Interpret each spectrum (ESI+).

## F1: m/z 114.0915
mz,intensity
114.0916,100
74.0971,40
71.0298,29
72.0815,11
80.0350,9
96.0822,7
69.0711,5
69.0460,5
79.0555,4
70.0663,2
Likely formula C6H11NO ([M+H]+, ion C6H12NO+). Estimated probability 0.98. Retention 10.1 min.
Chance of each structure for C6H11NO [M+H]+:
- Caprolactam, OC1=NCCCCC1 0.39
- azepan-4-one, O=C1CCCNCC1 0.03
- 2-Acetylpyrrolidine, CC(=O)C1CCCN1 0.03
- other 0.55
Fragment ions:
- 69.0711 C5H9+
- 70.0663 C4H8N+
- 72.0815 C4H10N+
- 79.0555 C6H7+
- 96.0822 C6H10N+
- 114.0916 C6H12NO+ precursor

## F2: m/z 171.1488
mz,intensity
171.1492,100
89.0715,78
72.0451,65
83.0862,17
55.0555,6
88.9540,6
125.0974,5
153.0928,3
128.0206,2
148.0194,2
Likely formula C9H18N2O ([M+H]+, ion C9H19N2O+). Estimated probability 0.92. Retention 10.2 min.
Chance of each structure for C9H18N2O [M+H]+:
- 3-Cyclohexyl-1,1-dimethylurea, CN(C)C(=O)NC1CCCCC1 0.50
- other 0.50
Fragment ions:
- 55.0555 C4H7+
- 72.0451 C3H6NO+
- 83.0862 C6H11+
- 89.0715 C3H9N2O+
- 125.0974 C8H13O+
- 171.1492 C9H19N2O+ precursor

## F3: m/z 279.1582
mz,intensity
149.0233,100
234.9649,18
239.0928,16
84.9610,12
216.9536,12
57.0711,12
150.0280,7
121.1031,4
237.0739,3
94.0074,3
Likely formula C16H22O4 ([M+H]+, ion C16H23O4+). Likely class: Benzene and substituted derivatives. Estimated probability 1.00. Retention 10.2 min.
Chance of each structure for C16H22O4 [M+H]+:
- Dibutyl phthalate, CCCCOC(=O)c1ccccc1C(=O)OCCCC 0.30
- Diisobutyl phthalate, CC(C)COC(=O)c1ccccc1C(=O)OCC(C)C 0.15
- MEHP, CCCCC(CC)COC(=O)c1ccccc1C(=O)O 0.03
- other 0.52
Fragment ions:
- 57.0711 C4H9+
- 149.0233 C8H5O3+

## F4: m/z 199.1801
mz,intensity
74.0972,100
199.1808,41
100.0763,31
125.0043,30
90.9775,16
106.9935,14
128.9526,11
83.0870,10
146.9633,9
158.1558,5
Likely formula C11H22N2O ([M+H]+, ion C11H23N2O+). Likely class: Organic carbonic acids and derivatives. Estimated probability 0.92. Retention 10.2 min.
Chance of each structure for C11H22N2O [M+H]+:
- 3-cyclohexyl-1,1-diethylurea, CCN(CC)C(=O)NC1CCCCC1 0.36
- other 0.64
Fragment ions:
- 74.0972 C4H12N+
- 83.0870 C6H11+
- 100.0763 C5H10NO+
- 158.1558 C9H20NO+
- 199.1808 C11H23N2O+ precursor

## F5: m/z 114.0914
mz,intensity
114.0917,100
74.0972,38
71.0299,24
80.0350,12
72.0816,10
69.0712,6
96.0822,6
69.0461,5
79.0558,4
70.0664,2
Likely formula C6H11NO ([M+H]+, ion C6H12NO+). Estimated probability 0.98. Retention 10.3 min.
Chance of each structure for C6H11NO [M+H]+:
- Caprolactam, OC1=NCCCCC1 0.39
- azepan-4-one, O=C1CCCNCC1 0.03
- 2-Acetylpyrrolidine, CC(=O)C1CCCN1 0.03
- other 0.55
Fragment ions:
- 69.0712 C5H9+
- 70.0664 C4H8N+
- 72.0816 C4H10N+
- 79.0558 C6H7+
- 96.0822 C6H10N+
- 114.0917 C6H12NO+ precursor

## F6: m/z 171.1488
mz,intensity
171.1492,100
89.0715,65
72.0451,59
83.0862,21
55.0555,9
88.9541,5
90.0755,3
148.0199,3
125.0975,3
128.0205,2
Likely formula C9H18N2O ([M+H]+, ion C9H19N2O+). Estimated probability 0.93. Retention 10.3 min.
Chance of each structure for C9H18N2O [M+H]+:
- 3-Cyclohexyl-1,1-dimethylurea, CN(C)C(=O)NC1CCCCC1 0.50
- other 0.50
Fragment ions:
- 55.0555 C4H7+
- 72.0451 C3H6NO+
- 83.0862 C6H11+
- 89.0715 C3H9N2O+
- 171.1492 C9H19N2O+ precursor

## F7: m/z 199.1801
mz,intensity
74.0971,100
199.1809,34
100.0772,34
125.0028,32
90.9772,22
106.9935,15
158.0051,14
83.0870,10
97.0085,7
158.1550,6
Likely formula C11H22N2O ([M+H]+, ion C11H23N2O+). Likely class: Organic carbonic acids and derivatives. Estimated probability 0.92. Retention 10.4 min.
Chance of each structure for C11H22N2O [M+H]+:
- 3-cyclohexyl-1,1-diethylurea, CCN(CC)C(=O)NC1CCCCC1 0.36
- other 0.64
Fragment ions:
- 74.0971 C4H12N+
- 83.0870 C6H11+
- 100.0772 C5H10NO+
- 158.1550 C9H20NO+
- 199.1809 C11H23N2O+ precursor

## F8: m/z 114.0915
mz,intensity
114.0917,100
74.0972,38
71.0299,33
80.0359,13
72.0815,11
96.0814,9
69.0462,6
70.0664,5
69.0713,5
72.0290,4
Likely formula C6H11NO ([M+H]+, ion C6H12NO+). Estimated probability 0.98. Retention 10.4 min.
Chance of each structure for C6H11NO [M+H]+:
- Caprolactam, OC1=NCCCCC1 0.39
- azepan-4-one, O=C1CCCNCC1 0.03
- 2-Acetylpyrrolidine, CC(=O)C1CCCN1 0.03
- other 0.55
Fragment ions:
- 69.0713 C5H9+
- 70.0664 C4H8N+
- 72.0815 C4H10N+
- 96.0814 C6H10N+
- 114.0917 C6H12NO+ precursor

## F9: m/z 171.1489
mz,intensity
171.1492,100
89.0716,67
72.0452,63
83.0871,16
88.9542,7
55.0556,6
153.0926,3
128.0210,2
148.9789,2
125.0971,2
Likely formula C9H18N2O ([M+H]+, ion C9H19N2O+). Estimated probability 0.92. Retention 10.5 min.
Chance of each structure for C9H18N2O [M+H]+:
- 3-Cyclohexyl-1,1-dimethylurea, CN(C)C(=O)NC1CCCCC1 0.50
- other 0.50
Fragment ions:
- 55.0556 C4H7+
- 72.0452 C3H6NO+
- 83.0871 C6H11+
- 89.0716 C3H9N2O+
- 171.1492 C9H19N2O+ precursor

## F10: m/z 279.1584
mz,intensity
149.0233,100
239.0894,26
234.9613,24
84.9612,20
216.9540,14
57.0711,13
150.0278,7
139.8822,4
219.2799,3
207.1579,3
Likely formula C16H22O4 ([M+H]+, ion C16H23O4+). Likely class: Benzene and substituted derivatives. Estimated probability 1.00. Retention 10.6 min.
Chance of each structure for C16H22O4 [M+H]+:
- Dibutyl phthalate, CCCCOC(=O)c1ccccc1C(=O)OCCCC 0.30
- Diisobutyl phthalate, CC(C)COC(=O)c1ccccc1C(=O)OCC(C)C 0.15
- MEHP, CCCCC(CC)COC(=O)c1ccccc1C(=O)O 0.03
- other 0.52
Fragment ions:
- 57.0711 C4H9+
- 149.0233 C8H5O3+

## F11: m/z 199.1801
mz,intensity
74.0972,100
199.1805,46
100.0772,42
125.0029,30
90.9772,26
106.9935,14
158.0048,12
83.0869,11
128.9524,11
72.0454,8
Likely formula C11H22N2O ([M+H]+, ion C11H23N2O+). Likely class: Organic carbonic acids and derivatives. Estimated probability 0.92. Retention 10.6 min.
Chance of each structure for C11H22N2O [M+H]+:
- 3-cyclohexyl-1,1-diethylurea, CCN(CC)C(=O)NC1CCCCC1 0.36
- other 0.64
Fragment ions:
- 72.0454 C3H6NO+
- 74.0972 C4H12N+
- 83.0869 C6H11+
- 100.0772 C5H10NO+
- 199.1805 C11H23N2O+ precursor

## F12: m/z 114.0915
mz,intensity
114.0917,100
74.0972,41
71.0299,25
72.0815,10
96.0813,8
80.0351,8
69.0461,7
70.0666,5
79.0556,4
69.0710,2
Likely formula C6H11NO ([M+H]+, ion C6H12NO+). Estimated probability 0.98. Retention 10.6 min.
Chance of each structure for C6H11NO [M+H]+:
- Caprolactam, OC1=NCCCCC1 0.39
- azepan-4-one, O=C1CCCNCC1 0.03
- 2-Acetylpyrrolidine, CC(=O)C1CCCN1 0.03
- other 0.55
Fragment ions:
- 69.0710 C5H9+
- 70.0666 C4H8N+
- 72.0815 C4H10N+
- 79.0556 C6H7+
- 96.0813 C6H10N+
- 114.0917 C6H12NO+ precursor

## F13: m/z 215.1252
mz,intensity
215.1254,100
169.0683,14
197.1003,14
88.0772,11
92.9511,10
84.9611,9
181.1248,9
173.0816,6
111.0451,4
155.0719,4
Not annotated. Retention 10.6 min.

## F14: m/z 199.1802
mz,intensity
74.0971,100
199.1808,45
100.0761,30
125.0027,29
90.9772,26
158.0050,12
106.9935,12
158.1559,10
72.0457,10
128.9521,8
Likely formula C11H22N2O ([M+H]+, ion C11H23N2O+). Likely class: Organic carbonic acids and derivatives. Estimated probability 0.92. Retention 10.7 min.
Chance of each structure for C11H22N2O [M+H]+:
- 3-cyclohexyl-1,1-diethylurea, CCN(CC)C(=O)NC1CCCCC1 0.36
- other 0.64
Fragment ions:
- 72.0457 C3H6NO+
- 74.0971 C4H12N+
- 100.0761 C5H10NO+
- 158.1559 C9H20NO+
- 199.1808 C11H23N2O+ precursor

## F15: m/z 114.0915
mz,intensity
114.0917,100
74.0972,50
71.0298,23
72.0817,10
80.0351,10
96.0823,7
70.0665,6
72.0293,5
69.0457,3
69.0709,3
Likely formula C6H11NO ([M+H]+, ion C6H12NO+). Estimated probability 0.97. Retention 10.8 min.
Chance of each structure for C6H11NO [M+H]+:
- Caprolactam, OC1=NCCCCC1 0.39
- azepan-4-one, O=C1CCCNCC1 0.03
- 2-Acetylpyrrolidine, CC(=O)C1CCCN1 0.03
- other 0.55
Fragment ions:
- 69.0709 C5H9+
- 70.0665 C4H8N+
- 72.0817 C4H10N+
- 96.0823 C6H10N+
- 114.0917 C6H12NO+ precursor

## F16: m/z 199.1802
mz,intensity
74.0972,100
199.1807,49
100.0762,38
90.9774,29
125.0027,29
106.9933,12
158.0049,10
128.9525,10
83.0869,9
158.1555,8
Likely formula C11H22N2O ([M+H]+, ion C11H23N2O+). Likely class: Organic carbonic acids and derivatives. Estimated probability 0.92. Retention 10.9 min.
Chance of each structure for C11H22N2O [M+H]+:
- 3-cyclohexyl-1,1-diethylurea, CCN(CC)C(=O)NC1CCCCC1 0.36
- other 0.64
Fragment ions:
- 74.0972 C4H12N+
- 83.0869 C6H11+
- 100.0762 C5H10NO+
- 158.1555 C9H20NO+
- 199.1807 C11H23N2O+ precursor

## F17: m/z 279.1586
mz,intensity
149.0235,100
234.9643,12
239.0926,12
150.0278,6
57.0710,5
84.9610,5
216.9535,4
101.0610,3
Likely formula C16H22O4 ([M+H]+, ion C16H23O4+). Likely class: Benzene and substituted derivatives. Estimated probability 1.00. Retention 11.0 min.
Chance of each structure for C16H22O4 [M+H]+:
- Dibutyl phthalate, CCCCOC(=O)c1ccccc1C(=O)OCCCC 0.30
- Diisobutyl phthalate, CC(C)COC(=O)c1ccccc1C(=O)OCC(C)C 0.15
- MEHP, CCCCC(CC)COC(=O)c1ccccc1C(=O)O 0.03
- other 0.52
Fragment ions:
- 57.0710 C4H9+
- 149.0235 C8H5O3+

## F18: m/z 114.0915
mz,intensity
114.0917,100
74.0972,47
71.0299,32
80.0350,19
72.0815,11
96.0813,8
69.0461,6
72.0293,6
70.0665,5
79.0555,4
Likely formula C6H11NO ([M+H]+, ion C6H12NO+). Estimated probability 0.98. Retention 11.0 min.
Chance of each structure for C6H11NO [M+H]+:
- Caprolactam, OC1=NCCCCC1 0.39
- azepan-4-one, O=C1CCCNCC1 0.03
- 2-Acetylpyrrolidine, CC(=O)C1CCCN1 0.03
- other 0.55
Fragment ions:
- 70.0665 C4H8N+
- 72.0815 C4H10N+
- 79.0555 C6H7+
- 96.0813 C6H10N+
- 114.0917 C6H12NO+ precursor

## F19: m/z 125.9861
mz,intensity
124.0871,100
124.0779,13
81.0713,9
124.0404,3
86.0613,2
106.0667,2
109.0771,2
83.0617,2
No confident match or formula. Retention 11.0 min.

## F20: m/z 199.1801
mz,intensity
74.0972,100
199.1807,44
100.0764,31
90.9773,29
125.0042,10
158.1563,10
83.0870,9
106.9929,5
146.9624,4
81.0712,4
Likely formula C11H22N2O ([M+H]+, ion C11H23N2O+). Likely class: Organic carbonic acids and derivatives. Estimated probability 0.91. Retention 11.1 min.
Chance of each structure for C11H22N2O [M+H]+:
- 3-cyclohexyl-1,1-diethylurea, CCN(CC)C(=O)NC1CCCCC1 0.36
- other 0.64
Fragment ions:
- 74.0972 C4H12N+
- 83.0870 C6H11+
- 100.0764 C5H10NO+
- 199.1807 C11H23N2O+ precursor

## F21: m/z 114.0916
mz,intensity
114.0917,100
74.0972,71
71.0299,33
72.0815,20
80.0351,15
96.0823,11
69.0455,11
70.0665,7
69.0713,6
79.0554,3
Likely formula C6H11NO ([M+H]+, ion C6H12NO+). Estimated probability 0.98. Retention 11.1 min.
Chance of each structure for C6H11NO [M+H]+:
- Caprolactam, OC1=NCCCCC1 0.39
- azepan-4-one, O=C1CCCNCC1 0.03
- 2-Acetylpyrrolidine, CC(=O)C1CCCN1 0.03
- other 0.55
Fragment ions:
- 69.0713 C5H9+
- 70.0665 C4H8N+
- 72.0815 C4H10N+
- 79.0554 C6H7+
- 96.0823 C6H10N+
- 114.0917 C6H12NO+ precursor

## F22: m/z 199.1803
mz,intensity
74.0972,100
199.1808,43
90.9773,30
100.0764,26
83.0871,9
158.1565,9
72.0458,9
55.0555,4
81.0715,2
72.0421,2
Likely formula C11H22N2O ([M+H]+, ion C11H23N2O+). Likely class: Organic carbonic acids and derivatives. Estimated probability 0.92. Retention 11.3 min.
Chance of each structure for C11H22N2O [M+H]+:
- 3-cyclohexyl-1,1-diethylurea, CCN(CC)C(=O)NC1CCCCC1 0.20
- other 0.80
Fragment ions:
- 72.0458 C3H6NO+
- 74.0972 C4H12N+
- 83.0871 C6H11+
- 100.0764 C5H10NO+
- 199.1808 C11H23N2O+ precursor

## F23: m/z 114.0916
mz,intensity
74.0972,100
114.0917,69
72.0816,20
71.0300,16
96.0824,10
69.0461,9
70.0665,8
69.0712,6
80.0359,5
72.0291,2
The ion is C6H12NO+. Estimated probability 1.00. Retention 11.3 min.
Fragment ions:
- 69.0712 C5H9+
- 70.0665 C4H8N+
- 72.0816 C4H10N+
- 96.0824 C6H10N+
- 114.0917 C6H12NO+ precursor

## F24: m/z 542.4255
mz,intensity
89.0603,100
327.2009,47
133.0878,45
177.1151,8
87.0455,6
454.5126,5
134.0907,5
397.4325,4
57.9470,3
Likely formula C27H56O9 ([M+NH4]+, ion C27H60NO9+). Likely class: Organooxygen compounds. Estimated probability 0.95. Retention 11.5 min.
Chance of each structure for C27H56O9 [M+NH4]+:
- CCCCCCCCCCCOCCOCCOCCOCCOCCOCCOCCOCCO 0.18
- CCCCCCCCCC(C)OCCOCCOCCOCCOCCOCCOCCOCCO (in silico) 0.10
- CCCCCCCCC(CC)OCCOCCOCCOCCOCCOCCOCCOCCO (in silico) 0.04
- other 0.68
Fragment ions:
- 87.0455 C4H7O2+
- 89.0603 C4H9O2+
- 133.0878 C6H13O3+
- 327.2009 C14H31O8+

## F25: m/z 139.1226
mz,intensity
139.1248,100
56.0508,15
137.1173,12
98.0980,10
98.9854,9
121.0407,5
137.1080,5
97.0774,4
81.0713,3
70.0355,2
The ion is C8H15N2+. Estimated probability 0.97. Retention 11.5 min.
Fragment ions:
- 56.0508 C3H6N+
- 81.0713 C6H9+
- 97.0774 C5H9N2+
- 98.0980 C6H12N+
- 139.1248 C8H15N2+ precursor

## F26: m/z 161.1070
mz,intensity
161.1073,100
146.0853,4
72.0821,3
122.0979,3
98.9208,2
The ion is C10H13N2+. Estimated probability 0.92. Retention 11.7 min.
Fragment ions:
- 72.0821 C4H10N+
- 122.0979 C8H12N+
- 161.1073 C10H13N2+ precursor

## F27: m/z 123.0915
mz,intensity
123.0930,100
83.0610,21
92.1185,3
The ion is C7H11N2+. Estimated probability 0.99. Retention 11.8 min.
Fragment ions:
- 83.0610 C4H7N2+
- 123.0930 C7H11N2+ precursor

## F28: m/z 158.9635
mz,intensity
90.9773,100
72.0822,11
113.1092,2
Not annotated. Retention 11.8 min.

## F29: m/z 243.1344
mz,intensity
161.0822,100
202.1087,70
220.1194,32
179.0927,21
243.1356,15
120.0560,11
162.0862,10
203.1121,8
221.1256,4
The ion is C12H15N6+. Another ion of the same compound would help confirm this. Estimated probability 0.96. Retention 12.1 min.
Fragment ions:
- 120.0560 C6H6N3+
- 161.0822 C8H9N4+
- 202.1087 C10H12N5+
- 243.1356 C12H15N6+ precursor

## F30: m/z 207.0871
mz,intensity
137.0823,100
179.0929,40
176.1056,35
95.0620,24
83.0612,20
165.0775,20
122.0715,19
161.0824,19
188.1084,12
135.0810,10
The ion is C9H11N4O2+. Estimated probability 0.91. Retention 12.1 min.
Fragment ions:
- 83.0612 C4H7N2+
- 95.0620 C5H7N2+
- 122.0715 C6H8N3+
- 137.0823 C6H9N4+
- 161.0824 C8H9N4+
- 165.0775 C7H9N4O+
- 179.0929 C8H11N4O+

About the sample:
Species named by the depositors: Law enforcement seizures, Powder
Study design: Forty-two seized new psychoactive substance powders were dissolved in methanol and analysed by LC-HRMS to test spectrum-based screening against a crowd-sourced consensus fragment library. Each sample is a different compound, so there are no experimental groups to compare.
Material: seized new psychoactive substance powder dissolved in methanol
Extract: methanol
Dataset: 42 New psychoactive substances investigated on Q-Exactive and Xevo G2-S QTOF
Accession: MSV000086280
